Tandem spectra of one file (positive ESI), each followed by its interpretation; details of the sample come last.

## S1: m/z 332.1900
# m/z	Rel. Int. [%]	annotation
219.139	100	C14H19O2+ (C2H11NO2S lost)
255.160	93	C14H23O4+ (C2H7NS lost)
237.149	69	C14H21O3+ (C2H9NOS lost)
173.133	61	C13H17+ (C3H13NO4S lost)
201.128	53	C14H17O+ (C2H13NO3S lost)
315.162	37	C16H27O4S+ (NH3 lost)
191.144	35	C13H19O+ (C3H11NO3S lost)
81.070	32	C6H9+
95.086	30	C7H11+
149.133	25	C11H17+ (C5H13NO4S lost)
159.117	24	C12H15+ (C4H15NO4S lost)
209.154	23	C13H21O2+ (C3H9NO2S lost)
135.081	22	C9H11O+ (C7H19NO3S lost)
86.097	20
332.190	17	C16H30NO4S+ (precursor)
183.117	16	C14H15+ (C2H15NO4S lost)
93.070	16	C7H9+
121.065	15	C8H9O+
195.139	13	C12H19O2+ (C4H11NO2S lost)
131.086	12	C10H11+
109.101	10	C8H13+
123.081	7	C8H11O+
107.086	7	C8H11+
107.049	7	C7H7O+
287.131	7	C14H23O4S+ (C2H7N lost)
119.086	6	C9H11+
67.055	6	C5H7+
177.128	6	C12H17O+ (C4H13NO3S lost)
Result: The ion is C16H30NO4S+. Observed at 3.7 min.

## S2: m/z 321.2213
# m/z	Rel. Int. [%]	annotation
321.222	100	C23H29O+ (precursor)
213.128	75	C15H17O+ (C8H12 lost)
239.144	48	C17H19O+ (C6H10 lost)
169.102	42	C13H13+ (C10H16O lost)
277.195	41	C21H25+ (C2H4O lost)
195.117	32	C15H15+ (C8H14O lost)
95.086	22	C7H11+
303.211	20	C23H27+ (H2O lost)
265.160	15	C19H21O+ (C4H8 lost)
185.133	13	C14H17+ (C9H12O lost)
171.117	11	C13H15+ (C10H14O lost)
223.149	11	C17H19+ (C6H10O lost)
119.085	8	C9H11+
221.133	6	C17H17+ (C6H12O lost)
251.143	5	C18H19O+ (C5H10 lost)
227.144	5	C16H19O+ (C7H10 lost)
253.160	5	C18H21O+ (C5H8 lost)
279.210	5
171.081	4	C12H11O+ (C11H18 lost)
241.158	4	C17H21O+ (C6H8 lost)
121.101	4	C9H13+
183.117	4	C14H15+ (C9H14O lost)
225.165	4	C17H21+ (C6H8O lost)
197.097	4	C14H13O+ (C9H16 lost)
247.151	4
81.070	4	C6H9+
278.198	3
83.086	3	C6H11+
Result: Tentative composition C23H29O+. Observed at 4.2 min.

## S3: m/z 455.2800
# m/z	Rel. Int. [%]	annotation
155.011	100	C3H8O5P+
98.984	40	H4O4P+
313.274	28	C19H37O3+ (C2H7O5P lost)
173.021	10	C3H10O6P+
314.277	9
229.048	7	C6H14O7P+
328.087	6
95.086	6	C7H11+
62.060	5
69.070	5	C5H9+
104.107	5
118.094	5
61.981	5
81.016	5
Result: Ion C21H44O8P+, likely [M+H]+ of C21H43O8P; structure open. Class: Glycerophospholipids. Observed at 6.4 min.

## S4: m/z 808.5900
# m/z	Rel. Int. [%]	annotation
146.982	100	C2H5NaO4P+
86.097	43	C5H12N+
625.518	25
184.074	24
95.086	14	C7H11+
749.510	8
81.070	6	C6H9+
657.847	5
67.055	4	C5H7+
85.102	4
59.050	4
231.773	3
212.943	3
131.990	3
62.888	3
Result: Ion C43H84N3NaO7P+; neutral C43H84N3O7P, RDBE 4; structure open. Observed at 8.8 min.

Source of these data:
Source: Mus musculus
Mass spectrometer: Q Exactive
Sample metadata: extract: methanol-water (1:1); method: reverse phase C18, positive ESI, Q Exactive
Project: ABX 3D Mouse Plates 1-16
